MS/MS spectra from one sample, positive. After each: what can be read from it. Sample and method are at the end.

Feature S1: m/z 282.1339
dominant [over 50%]: 161.0600 [C10H9O2+ (loss of C4H11NO3)] 133.0650 [C9H9O+ (loss of C5H11NO4)] | intermediate [15 to 50%]: 193.0861 [C11H13O3+ (loss of C3H7NO2)] 105.0702 [C8H9+ (loss of C6H11NO5)] | minor [up to 15%]: 179.0711 [C10H11O3+ (loss of C4H9NO2)] 178.0864 [C10H12NO2+ (loss of C4H8O3)]
Annotation: Best ion formula, uncertain: C14H20NO5+. Elutes at 9.0 min.

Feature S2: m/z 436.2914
dominant [over 50%]: 221.1902 [C15H25O+] 203.1798 [C15H23+] 143.1070 [C8H15O2+] | intermediate [15 to 50%]: 274.1068 239.2014 [C15H27O2+ (loss of C6H15NO6)] 161.1328 [C12H17+] 135.1169 [C10H15+] 133.1014 [C10H13+] 127.1120 [C8H15O+] 125.0963 [C8H13O+] 123.1168 [C9H15+] 119.0857 [C9H11+] 109.1015 [C8H13+] 107.0857 [C8H11+] | minor [up to 15%]: 257.0804 163.0603 [C6H11O5+] 147.1168 [C11H15+]
Annotation: C21H42NO8+; most likely C21H38O8 as [M+NH4]+. No structure assigned. Elutes at 9.1 min.

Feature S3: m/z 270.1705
dominant [over 50%]: 235.1331 [C14H19O3+ (loss of H2O + NH3)] 207.1383 [C13H19O2+ (loss of CH5NO2)] | intermediate [15 to 50%]: 135.0806 [C9H11O+ (loss of C5H13NO3)] | minor [up to 15%]: 217.1225 [C14H17O2+ (loss of 2 H2O + NH3)] 189.1277 [C13H17O+ (loss of CH7NO3)] 181.0859 [C10H13O3+ (loss of C4H11NO)] 163.0756
Annotation: C14H24NO4+; most likely C14H20O4 as [M+NH4]+. No structure assigned. Elutes at 9.1 min.

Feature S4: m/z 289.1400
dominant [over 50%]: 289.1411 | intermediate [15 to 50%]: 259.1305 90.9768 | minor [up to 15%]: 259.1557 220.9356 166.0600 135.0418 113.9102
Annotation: Unknown. Elutes at 9.4 min.

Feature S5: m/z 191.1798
dominant [over 50%]: 191.1794 [C14H23+ (precursor)] 135.1168 [C10H15+ (loss of C4H8)] 121.1013 [C9H13+ (loss of C5H10)] 109.1013 [C8H13+ (loss of C6H10)] 95.0857 [C7H11+ (loss of C7H12)] | intermediate [15 to 50%]: 131.0688 107.0859 [C8H11+ (loss of C6H12)] 81.0701 [C6H9+ (loss of C8H14)] | minor [up to 15%]: 168.0245 149.1331 [C11H17+ (loss of C3H6)] 130.0654 123.1167 [C9H15+ (loss of C5H8)] 97.1016 [C7H13+ (loss of C7H10)] 93.0702 [C7H9+ (loss of C7H14)] 83.0856 [C6H11+ (loss of C8H12)]
Annotation: Composition C14H23+; not identified further. Elutes at 9.4 min.

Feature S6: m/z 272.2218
dominant [over 50%]: 193.1587 [C13H21O+ (loss of C2H9NO2)] | intermediate [15 to 50%]: 237.1849 [C15H25O2+ (loss of H2O + NH3)] 219.1745 [C15H23O+ (loss of 2 H2O + NH3)] | minor [up to 15%]: 201.1637 [C15H21+ (loss of H9NO3)] 175.1482 [C13H19+ (loss of C2H11NO3)] 95.0855 [C7H11+ (loss of C8H19NO3)]
Annotation: Composition C15H30NO3+; not identified further. Elutes at 9.7 min.

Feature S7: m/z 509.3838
dominant [over 50%]: 193.1588 [C13H21O+] | intermediate [15 to 50%]: 237.1851 [C15H25O2+] 219.1746 [C15H23O+] | minor [up to 15%]: 201.1638 [C15H21+] 175.1483 [C13H19+]
Annotation: Composition C30H53O6+; not identified further. Elutes at 9.7 min.

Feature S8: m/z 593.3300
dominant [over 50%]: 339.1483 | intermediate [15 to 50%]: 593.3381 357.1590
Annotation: Unassigned. Elutes at 9.7 min.

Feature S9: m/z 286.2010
dominant [over 50%]: 205.1589 [C14H21O+ (loss of CH7NO3)] | intermediate [15 to 50%]: 251.1643 [C15H23O3+ (loss of H2O + NH3)] 233.1538 [C15H21O2+ (loss of 2 H2O + NH3)] 187.1482 [C14H19+ (loss of CH9NO4)] | minor [up to 15%]: 177.1639 [C13H21+ (loss of C2H7NO4)] 163.1481 [C12H19+ (loss of C3H9NO4)] 161.1326 [C12H17+ (loss of C3H11NO4)]
Annotation: C15H28NO4+; most likely C15H24O4 as [M+NH4]+. No structure assigned. Elutes at 9.8 min.

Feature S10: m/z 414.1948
dominant [over 50%]: 130.0499 [C5H8NO3+] | intermediate [15 to 50%]: 88.0394 [C3H6NO2+] 84.0445 [C4H6NO+] | minor [up to 15%]: 396.1831 [C20H30NO5S+ (loss of H2O)] 267.1412 [C15H23O2S+ (loss of C5H9NO4)] 199.1482 [C15H19+] 173.1330 [C13H17+] 162.0222 [C5H8NO3S+] 93.0700 [C7H9+]
Annotation: Composition C20H32NO6S+; not identified further. Elutes at 9.9 min.

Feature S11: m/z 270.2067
dominant [over 50%]: 235.1694 [C15H23O2+ (loss of H2O + NH3)] | intermediate [15 to 50%]: 217.1590 [C15H21O+ (loss of 2 H2O + NH3)] 199.1480 [C15H19+ (loss of H9NO3)] 191.1430 [C13H19O+ (loss of C2H9NO2)] 189.1640 [C14H21+ (loss of CH7NO3)] | minor [up to 15%]: 207.1744 [C14H23O+ (loss of CH5NO2)] 175.1482 [C13H19+ (loss of C2H9NO3)] 173.1328 [C13H17+ (loss of C2H11NO3)] 163.1482 [C12H19+ (loss of C3H9NO3)] 161.1326 [C12H17+ (loss of C3H11NO3)] 159.1169 [C12H15+ (loss of C3H13NO3)] 157.1007 [C12H13+ (loss of C3H15NO3)] 147.1171 [C11H15+ (loss of C4H13NO3)] 133.1013 [C10H13+ (loss of C5H15NO3)] 119.0854 [C9H11+ (loss of C6H17NO3)] 107.0858 [C8H11+ (loss of C7H17NO3)]
Annotation: C15H28NO3+; most likely C15H24O3 as [M+NH4]+. No structure assigned. Likely class: Prenol lipids. Elutes at 10.1 min.

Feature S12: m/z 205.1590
dominant [over 50%]: 205.1589 [C14H21O+ (precursor)] 187.1482 [C14H19+ (loss of H2O)] | intermediate [15 to 50%]: 147.1168 [C11H15+ (loss of C3H6O)] 145.1009 [C11H13+ (loss of C3H8O)] 131.0854 [C10H11+ (loss of C4H10O)] 105.0699 [C8H9+ (loss of C6H12O)] 95.0855 [C7H11+ (loss of C7H10O)] 93.0701 [C7H9+ (loss of C7H12O)] 81.0703 [C6H9+ (loss of C8H12O)] | minor [up to 15%]: 177.1637 [C13H21+ (loss of CO)] 161.1326 [C12H17+ (loss of C2H4O)] 159.1171 [C12H15+ (loss of C2H6O)] 121.1009 [C9H13+ (loss of C5H8O)] 119.0855 [C9H11+ (loss of C5H10O)] 107.0855 [C8H11+ (loss of C6H10O)] 91.0542 [C7H7+ (loss of C7H14O)]
Annotation: Composition C14H21O+; not identified further. Elutes at 10.4 min.

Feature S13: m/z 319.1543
dominant [over 50%]: 283.1329 [C18H19O3+ (loss of 2 H2O)] 187.0757 [C12H11O2+ (loss of C6H12O3)] | intermediate [15 to 50%]: 301.1425 [C18H21O4+ (loss of H2O)] 265.1223 [C18H17O2+ (loss of 3 H2O)] 231.0649 [C13H11O4+ (loss of C5H12O)] 203.0699 [C12H11O3+ (loss of C6H12O2)] 185.0600 [C12H9O2+ (loss of C6H14O3)] 97.0648 [C6H9O+] | minor [up to 15%]: 319.1556 [C18H23O5+ (precursor)] 259.7159 255.1390 [C17H19O2+ (loss of CH2O2 + H2O)] 241.0861 [C15H13O3+ (loss of C3H10O2)] 229.0861 [C14H13O3+ (loss of C4H10O2)] 227.0713 217.0875 215.0703 [C13H11O3+ (loss of C5H12O2)] 205.0866 [C12H13O3+ (loss of C6H10O2)] 189.0550 [C11H9O3+ (loss of C7H14O2)] 177.0553 [C10H9O3+ (loss of C8H14O2)] 105.0325 85.0650 [C5H9O+]
Annotation: Composition C18H23O5+; not identified further. Elutes at 11.2 min.

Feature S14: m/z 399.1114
dominant [over 50%]: 187.0754 [C12H11O2+] | intermediate [15 to 50%]: 301.1427 [C18H21O4+ (loss of H2O4S)] 283.1320 203.0706 [C12H11O3+ (loss of C6H12O5S)] 185.0601 [C12H9O2+] | minor [up to 15%]: 381.1005 [C18H21O7S+ (loss of H2O)] 311.0228 [C13H11O7S+ (loss of C5H12O)] 283.0286 [C12H11O6S+ (loss of C6H12O2)] 267.0330 [C12H11O5S+ (loss of C6H12O3)] 265.1238 265.0172 [C12H9O5S+ (loss of C6H14O3)] 241.0856 [C15H13O3+ (loss of C3H10O5S)] 231.0663 [C13H11O4+ (loss of C5H12O4S)] 217.0874 215.0707 [C13H11O3+ (loss of C5H12O5S)] 213.9921 189.0538 97.0651 [C6H9O+] 88.0237 79.9898
Annotation: Composition C18H23O8S+; not identified further. This ion alone may not settle the call. Elutes at 11.2 min.

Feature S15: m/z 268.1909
dominant [over 50%]: 233.1541 [C15H21O2+ (loss of H2O + NH3)] 215.1434 [C15H19O+ (loss of 2 H2O + NH3)] 187.1483 [C14H19+ (loss of CH7NO3)] | intermediate [15 to 50%]: 268.1918 [C15H26NO3+ (precursor)] 251.1642 [C15H23O3+ (loss of NH3)] 205.1595 [C14H21O+ (loss of CH5NO2)] 203.1436 [C14H19O+ (loss of CH7NO2)] 197.1322 [C15H17+ (loss of H9NO3)] 195.1012 [C11H15O3+ (loss of C4H11N)] 173.1329 [C13H17+ (loss of C2H9NO3)] 173.0966 [C12H13O+ (loss of C3H13NO2)] 171.1174 [C13H15+ (loss of C2H11NO3)] 157.1016 [C12H13+ (loss of C3H13NO3)] 145.1015 [C11H13+ (loss of C4H13NO3)] 145.0860 [C7H13O3+ (loss of C8H13N)] 127.0755 [C7H11O2+ (loss of C8H15NO)] 119.0857 [C9H11+ (loss of C6H15NO3)] 109.1015 [C8H13+ (loss of C7H13NO3)] 109.0651 [C7H9O+ (loss of C8H17NO2)] 107.0855 [C8H11+ (loss of C7H15NO3)] 95.0857 [C7H11+ (loss of C8H15NO3)] 81.0701 [C6H9+ (loss of C9H17NO3)]
Annotation: C15H26NO3+; most likely C15H22O3 as [M+NH4]+. No structure assigned. Elutes at 11.3 min.

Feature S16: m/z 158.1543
dominant [over 50%]: 158.1541 [C9H20NO+ (precursor)] | intermediate [15 to 50%]: 102.0914 [C5H12NO+ (loss of C4H8)] | minor [up to 15%]: 125.0024 107.0699
Annotation: C9H20NO+; most likely C9H19NO as [M+H]+. No structure assigned. Elutes at 11.5 min.

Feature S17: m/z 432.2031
dominant [over 50%]: 239.1070 [C16H15O2+ (loss of C7H15NO5)] 211.1120 [C15H15O+] | intermediate [15 to 50%]: 213.1277 [C15H17O+] 183.1170 [C14H15+] | minor [up to 15%]: 382.1660 [C22H24NO5+ (loss of CH6O2)] 364.1515 336.1587 [C21H22NO3+ (loss of C2H8O4)] 271.1326 [C17H19O3+ (loss of C6H11NO4)] 219.1209 196.0891 148.0843 147.0806 [C10H11O+] 115.0869 91.0542 [C7H7+]
Annotation: Composition C23H30NO7+; not identified further. Likely class: Prenol lipids. Elutes at 11.7 min.

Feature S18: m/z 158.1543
dominant [over 50%]: 158.1541 [C9H20NO+ (precursor)] | intermediate [15 to 50%]: 102.0914 [C5H12NO+ (loss of C4H8)] | minor [up to 15%]: 125.0028 106.9920
Annotation: C9H20NO+; most likely C9H19NO as [M+H]+. No structure assigned. Elutes at 11.9 min.

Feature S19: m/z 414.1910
dominant [over 50%]: 211.1119 [C15H15O+] | intermediate [15 to 50%]: 239.1067 [C16H15O2+ (loss of C7H13NO4)] 213.1272 [C15H17O+] 183.1171 [C14H15+] | minor [up to 15%]: 271.1330 [C17H19O3+ (loss of C6H9NO3)] 196.0890
Annotation: Composition C23H28NO6+; not identified further. Elutes at 12.0 min.

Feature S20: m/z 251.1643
dominant [over 50%]: 233.1539 [C15H21O2+ (loss of H2O)] 205.1589 [C14H21O+ (loss of CH2O2)] | intermediate [15 to 50%]: 251.1644 [C15H23O3+ (precursor)] | minor [up to 15%]: 187.1481 [C14H19+ (loss of CH2O2 + H2O)] 177.1638 [C13H21+ (loss of C2H2O3)] 149.0965 [C10H13O+ (loss of C5H10O2)] 135.0806 [C9H11O+ (loss of C6H12O2)] 95.0856 [C7H11+ (loss of C8H12O3)]
Annotation: Level 3: related to the [M+H]+ ion of Terrecyclic Acid, C=C1C(=O)CC2C3CCC(C(=O)O)C12CC3(C)C, with +H2 (+2.0157 Da). 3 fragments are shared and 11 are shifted. Formula C15H22O3, [M+H]+. The scaffold is a hypothesis. Elutes at 12.0 min.

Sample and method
Organism or sample type: Fusarium culmorum
Instrument: Q-Exactive
Preparation in this study: Extracts from PDA agar plates; untargeted LC-MS/MS on a Q-Exactive.
Treatment: monoculture
Medium: PDA agar
Data set: Fusarium - Serratia Interaction
